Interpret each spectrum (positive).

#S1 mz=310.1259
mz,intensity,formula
308.2296,321,
288.9273,288,
286.9296,198,
260.9326,295,
251.1058,256,
250.1038,611,C11H17NNaO4+ (loss of C2H4O2)
197.0581,231,
156.0768,801,
156.0112,801,
137.1319,158,C10H17+ (loss of C3H4NNaO6)
121.1007,219,C9H13+ (loss of C4H8NNaO6)
121.0285,253,C7H5O2+ (loss of C6H16NNaO4)
119.0852,201,C9H11+ (loss of C4H10NNaO6)
109.1012,642,C8H13+
108.0447,647,C6H6NO+
107.0855,304,C8H11+
95.0861,661,C7H11+
93.0702,294,C7H9+
84.9602,206,
83.0861,285,C6H11+
81.1175,158,
81.0703,999,C6H9+
69.0703,361,C5H9+
67.0549,515,C5H7+
58.0658,310,C3H8N+
57.0705,539,C4H9+
56.9657,158,
55.0548,296,C4H7+
ID: The ion is C13H21NNaO6+. Another ion of the same compound would help confirm this. RT = 143 s

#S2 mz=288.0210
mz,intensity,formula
288.0194,44,precursor
286.0231,52,
158.0065,158,
157.0147,148,
156.0110,999,C6H6NO2S+ (loss of C4H5ClN2O)
132.0135,65,
110.0601,100,C6H8NO+ (loss of C4H3ClN2O2S)
109.0479,103,
108.0445,756,C6H6NO+ (loss of C4H5ClN2O2S)
93.0531,62,
92.0498,458,C6H6N+ (loss of C4H5ClN2O3S)
80.0498,22,
68.0500,100,C4H6N+
65.0392,110,C5H5+
ID: C10H11ClN3O3S+; most likely C10H10ClN3O3S as [M+H]+. No structure assigned. RT = 142 s.
Candidates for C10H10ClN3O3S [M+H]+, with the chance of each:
- Cc1onc(NS(=O)(=O)c2ccc(N)cc2)c1Cl, p=0.59
- other, p=0.41

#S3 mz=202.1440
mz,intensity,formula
202.1435,45,precursor
200.2368,54,
200.2009,31,
156.1383,37,
155.9744,27,
139.9821,21,
132.9691,52,
131.9742,25,
118.0863,724,C5H12NO2+ (loss of C5H8O)
114.0554,39,
105.0701,32,
95.0858,50,C7H11+ (loss of C3H9NO3)
93.0702,20,
91.0546,34,
86.0969,29,
85.0653,41,C5H9O+ (loss of C5H11NO2)
84.9600,34,
84.0448,25,
81.0703,55,C6H9+ (loss of C4H11NO3)
73.0846,41,
72.0813,999,C4H10N+ (loss of C6H10O3)
69.0706,38,
67.0547,32,
58.0739,40,
57.0706,805,C4H9+ (loss of C6H11NO3)
56.9654,46,
55.9351,24,
55.0550,51,C4H7+ (loss of C6H13NO3)
ID: C10H20NO3+; most likely C10H19NO3 as [M+H]+. No structure assigned. Likely class: Carboxylic acids and derivatives. RT = 146 s.
Candidates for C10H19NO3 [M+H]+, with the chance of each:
- 3-methyl-2-(2-methylbutanoylamino)butanoic acid, CCC(C)C(=O)NC(C(=O)O)C(C)C (in silico), p=0.07
- CC(C)CC(=O)NC(C(=O)O)C(C)C, p=0.04
- other, p=0.89

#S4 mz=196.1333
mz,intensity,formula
196.1329,142,precursor
155.1259,102,
154.1223,999,C9H16NO+ (loss of C2H2O)
138.0992,55,
138.0660,102,
137.0959,558,C9H13O+ (loss of C2H5NO)
136.1119,118,C9H14N+ (loss of C2H4O2)
119.0855,36,
113.9637,23,
110.0678,36,
109.1013,187,C8H13+ (loss of C3H5NO2)
109.0649,532,C7H9O+ (loss of C4H9NO)
95.0858,29,
91.0545,83,C7H7+ (loss of C4H11NO2)
89.0600,36,
81.0703,30,
69.0703,28,
67.0547,45,C5H7+ (loss of C6H11NO2)
60.0450,82,C2H6NO+ (loss of C9H12O)
ID: The ion is C11H18NO2+. RT = 143 s

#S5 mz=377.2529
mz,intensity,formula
359.2427,108,C19H35O6+ (loss of H2O)
341.2296,37,
294.0197,25,
245.1740,59,C13H25O4+ (loss of C6H12O3)
231.1590,107,C12H23O4+ (loss of C7H14O3)
186.1140,28,
143.1726,25,
135.1015,139,C6H15O3+
117.0908,38,
115.0754,297,C6H11O2+
112.0839,42,
111.0805,999,C7H11O+
99.0809,113,C6H11O+
97.1012,27,
97.0653,27,
95.0858,26,
93.0703,251,C7H9+
91.0548,40,
89.0601,24,
81.0702,171,C6H9+
79.0548,41,C6H7+
69.0705,360,C5H9+
67.0548,45,C5H7+
58.9609,27,
55.0551,34,
ID: Formula C19H36O7 ([M+H]+), rings plus double bonds: 2. No structure assigned. RT = 145 s

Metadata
MS platform: Q Exactive Plus
Run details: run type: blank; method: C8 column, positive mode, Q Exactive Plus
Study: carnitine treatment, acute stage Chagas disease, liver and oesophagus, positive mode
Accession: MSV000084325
